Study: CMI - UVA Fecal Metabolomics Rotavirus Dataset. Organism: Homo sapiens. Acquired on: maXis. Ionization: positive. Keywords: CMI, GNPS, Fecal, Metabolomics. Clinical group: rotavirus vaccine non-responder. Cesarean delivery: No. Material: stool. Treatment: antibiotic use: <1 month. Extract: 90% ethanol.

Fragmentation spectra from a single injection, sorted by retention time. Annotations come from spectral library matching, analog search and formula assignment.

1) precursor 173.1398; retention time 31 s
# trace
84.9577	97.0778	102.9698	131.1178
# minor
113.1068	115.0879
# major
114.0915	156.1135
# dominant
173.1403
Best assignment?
Level 2: Acetylagmatine | C7H16N4O | [M+H]+ | CC(=O)NCCCCN=C(N)N.
Peak formulas, by exact mass: m/z 113.1068 C6H13N2+ loss of CH4N2O; m/z 114.0915 C6H12NO+ (piece *CCCCNC(C)=O); m/z 131.1178 C6H15N2O+ loss of CH2N2; m/z 156.1135 C7H14N3O+ loss of NH3; m/z 173.1403 C7H17N4O+ (precursor)

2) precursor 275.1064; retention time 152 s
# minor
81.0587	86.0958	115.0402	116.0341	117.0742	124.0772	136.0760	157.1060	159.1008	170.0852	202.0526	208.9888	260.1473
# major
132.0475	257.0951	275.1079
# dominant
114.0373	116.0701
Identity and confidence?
Ion C11H19N2O4S+, likely [M+H]+ of C11H18N2O4S; structure open.
Peak formulas, by exact mass: m/z 86.0958 C5H12N+ loss of C6H7NO4S; m/z 114.0373 C5H8NS+ loss of C6H11NO4; m/z 116.0341 C4H6NO3+ loss of C7H13NOS; m/z 116.0701 C5H10NO2+ loss of C6H9NO2S; m/z 132.0475 C5H10NOS+ loss of C6H9NO3; m/z 136.0760 C8H10NO+ loss of C3H9NO3S; m/z 159.1008 C8H15O3+ loss of C3H4N2OS; m/z 202.0526 C8H12NO3S+ loss of C3H7NO; m/z 257.0951 C11H17N2O3S+ loss of H2O; m/z 275.1079 C11H19N2O4S+ (precursor)

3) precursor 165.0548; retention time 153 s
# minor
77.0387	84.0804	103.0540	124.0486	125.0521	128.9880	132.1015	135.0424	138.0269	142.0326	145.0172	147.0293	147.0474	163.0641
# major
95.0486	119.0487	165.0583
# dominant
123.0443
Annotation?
Composition C9H9O3+; not identified further.
Peak formulas, by exact mass: m/z 77.0387 C6H5+ loss of C3H4O3; m/z 95.0486 C6H7O+ loss of C3H2O2; m/z 103.0540 C8H7+ loss of CH2O3; m/z 119.0487 C8H7O+ loss of CH2O2; m/z 123.0443 C7H7O2+ loss of C2H2O

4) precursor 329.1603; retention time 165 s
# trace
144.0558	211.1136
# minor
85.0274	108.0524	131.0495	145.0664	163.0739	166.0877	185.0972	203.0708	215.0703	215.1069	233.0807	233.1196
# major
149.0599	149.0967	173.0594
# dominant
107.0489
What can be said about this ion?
Ion C16H25O7+, likely [M+H]+ of C16H24O7; structure open.
Possible structures for C16H24O7 [M+H]+ (probability): Rhododendrin, CC(CCc1ccc(O)cc1)OC1OC(CO)C(O)C(O)C1O, p=47%; CC(O)CCc1ccc(OC2OC(CO)C(O)C(O)C2O)cc1, p=10%; something else, p=43%
Peak formulas, by exact mass: m/z 107.0489 C7H7O+; m/z 131.0495 C9H7O+ loss of C7H18O6; m/z 149.0599 C9H9O2+ loss of C7H16O5; m/z 149.0967 C10H13O+ loss of C6H12O6; m/z 173.0594 C11H9O2+ loss of C5H16O5; m/z 185.0972 C13H13O+ loss of C3H12O6; m/z 215.0703 C13H11O3+ loss of C3H14O4; m/z 215.1069 C14H15O2+ loss of C2H10O5; m/z 233.0807 C13H13O4+ loss of C3H12O3

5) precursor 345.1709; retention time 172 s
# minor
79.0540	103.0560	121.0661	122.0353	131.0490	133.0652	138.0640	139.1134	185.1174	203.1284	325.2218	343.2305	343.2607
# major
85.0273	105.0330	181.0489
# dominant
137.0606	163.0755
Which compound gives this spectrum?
Composition C20H25O5+; not identified further.
Possible structures (probability): COc1cc(CCC(O)CC(=O)CCc2ccc(O)cc2)ccc1O as [M+H]+, p=6%; Secoisolariciresinol, COc1cc(CC(CO)C(CO)Cc2ccc(O)c(OC)c2)ccc1O as [M+H-H2O]+, p=4%; something else, p=90%
Peak formulas, by exact mass: m/z 79.0540 C6H7+; m/z 105.0330 C7H5O+; m/z 131.0490 C9H7O+; m/z 133.0652 C9H9O+; m/z 137.0606 C8H9O2+; m/z 163.0755 C10H11O2+ loss of C10H14O3; m/z 181.0489 C9H9O4+ loss of C11H16O; m/z 185.1174 C10H17O3+ loss of C10H8O2; m/z 203.1284 C10H19O4+ loss of C10H6O

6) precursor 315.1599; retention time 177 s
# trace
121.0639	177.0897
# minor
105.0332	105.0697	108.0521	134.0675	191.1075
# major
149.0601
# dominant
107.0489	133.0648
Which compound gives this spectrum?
Level 3: C19H22O4 | [M+H]+ | Platyphyllonol or isomer | O=C(CCc1ccc(O)cc1)CC(O)CCc1ccc(O)cc1.
Peak formulas, by exact mass: m/z 105.0697 C8H9+; m/z 107.0489 C7H7O+; m/z 133.0648 C9H9O+ loss of C10H14O3

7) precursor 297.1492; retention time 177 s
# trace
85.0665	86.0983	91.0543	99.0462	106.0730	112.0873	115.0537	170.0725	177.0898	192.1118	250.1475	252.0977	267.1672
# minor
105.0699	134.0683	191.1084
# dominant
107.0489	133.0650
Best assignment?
Composition C19H21O3+; not identified further.
Possible structures for C19H20O3 [M+H]+ (probability): 1,7-bis(4-hydroxyphenyl)-6-hepten-3-one, O=C(CCC=Cc1ccc(O)cc1)CCc1ccc(O)cc1, p=13%; something else, p=87%
Peak formulas, by exact mass: m/z 105.0699 C8H9+ loss of C11H12O3; m/z 107.0489 C7H7O+ loss of C12H14O2; m/z 133.0650 C9H9O+ loss of C10H12O2

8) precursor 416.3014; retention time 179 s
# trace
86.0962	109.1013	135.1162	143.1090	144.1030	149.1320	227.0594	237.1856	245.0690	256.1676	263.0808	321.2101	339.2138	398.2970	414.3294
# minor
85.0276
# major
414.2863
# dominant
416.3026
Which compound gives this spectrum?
CAR 15:1;O2, C22H41NO6, [M+H]+; acylcarnitine by its class-specific fragments.
Peak formulas, by exact mass: m/z 85.0276 C4H5O2+; m/z 86.0962 C5H12N+; m/z 109.1013 C8H13+; m/z 135.1162 C10H15+; m/z 144.1030 C7H14NO2+; m/z 149.1320 C11H17+; m/z 237.1856 C15H25O2+ loss of C7H17NO4; m/z 416.3026 C22H42NO6+ (precursor)

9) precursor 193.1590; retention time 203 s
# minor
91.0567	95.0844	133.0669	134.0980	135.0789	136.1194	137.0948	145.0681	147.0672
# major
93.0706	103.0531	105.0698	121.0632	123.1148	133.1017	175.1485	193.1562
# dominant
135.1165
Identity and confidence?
Composition C13H21O+; not identified further.
Possible structures for C13H20O [M+H]+ (probability): Ionone, CC(=O)C=CC1C(C)=CCCC1(C)C, p=25%; beta-ionone, CC(=O)C=CC1=C(C)CCCC1(C)C, p=14%; gamma-ionone, C=C1CCCC(C)(C)C1C=CC(C)=O, p=8%; CC(=O)CCC1=C(C)C=CCC1(C)C, p=3%; 4-(3,5,6-trimethylcyclohex-3-en-1-yl)but-3-en-2-one, CC(=O)C=CC1CC(C)=CC(C)C1C, p=3%; something else, p=47%
Peak formulas, by exact mass: m/z 93.0706 C7H9+ loss of C6H12O; m/z 105.0698 C8H9+ loss of C5H12O; m/z 133.1017 C10H13+ loss of C3H8O; m/z 135.1165 C10H15+ loss of C3H6O; m/z 175.1485 C13H19+ loss of H2O

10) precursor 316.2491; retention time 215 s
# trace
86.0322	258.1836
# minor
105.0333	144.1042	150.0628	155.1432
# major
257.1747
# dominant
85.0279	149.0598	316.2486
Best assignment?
Composition C17H34NO4+; not identified further.
Peak formulas, by exact mass: m/z 85.0279 C4H5O2+; m/z 105.0333 C7H5O+; m/z 149.0598 C9H9O2+ loss of C8H25NO2; m/z 155.1432 C10H19O+ loss of C7H15NO3; m/z 257.1747 C14H25O4+ loss of C3H9N; m/z 316.2486 C17H34NO4+ (precursor)

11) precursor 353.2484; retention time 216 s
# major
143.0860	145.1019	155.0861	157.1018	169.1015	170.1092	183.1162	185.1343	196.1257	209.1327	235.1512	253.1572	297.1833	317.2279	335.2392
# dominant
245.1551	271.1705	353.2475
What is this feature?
Composition C24H33O2+; not identified further. Class: Steroids and steroid derivatives. Possibly formed in the source.
Peak formulas, by exact mass: m/z 143.0860 C11H11+; m/z 145.1019 C11H13+; m/z 155.0861 C12H11+ loss of C12H22O2; m/z 157.1018 C12H13+ loss of C12H20O2; m/z 169.1015 C13H13+ loss of C11H20O2; m/z 170.1092 C13H14+•; m/z 183.1162 C14H15+ loss of C10H18O2; m/z 196.1257 C15H16+•; m/z 209.1327 C16H17+ loss of C8H16O2; m/z 271.1705 C18H23O2+ loss of C6H10; m/z 353.2475 C24H33O2+ (precursor)

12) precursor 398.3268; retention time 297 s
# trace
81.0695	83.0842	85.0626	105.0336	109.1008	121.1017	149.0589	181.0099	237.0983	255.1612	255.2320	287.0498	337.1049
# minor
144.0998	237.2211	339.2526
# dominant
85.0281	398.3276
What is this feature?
Ion C23H44NO4+, likely [M]+ of C23H44NO4; structure open.
Peak formulas, by exact mass: m/z 85.0281 C4H5O2+; m/z 105.0336 C7H5O+; m/z 121.1017 C9H13+; m/z 237.2211 C16H29O+ loss of C7H15NO3; m/z 339.2526 C20H35O4+ loss of C3H9N; m/z 398.3276 C23H44NO4+ (precursor)

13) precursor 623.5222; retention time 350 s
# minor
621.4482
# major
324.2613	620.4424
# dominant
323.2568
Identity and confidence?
Composition C36H72NaO6+; not identified further.
Peak formulas, by exact mass: m/z 323.2568 C18H36NaO3+

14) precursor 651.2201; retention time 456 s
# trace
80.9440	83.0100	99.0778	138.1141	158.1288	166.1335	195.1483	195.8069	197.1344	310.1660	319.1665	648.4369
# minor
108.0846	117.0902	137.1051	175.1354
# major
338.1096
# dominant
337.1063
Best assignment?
Composition C36H36NaO10+; not identified further.
Peak formulas, by exact mass: m/z 117.0902 C6H13O2+; m/z 337.1063 C20H17O5+
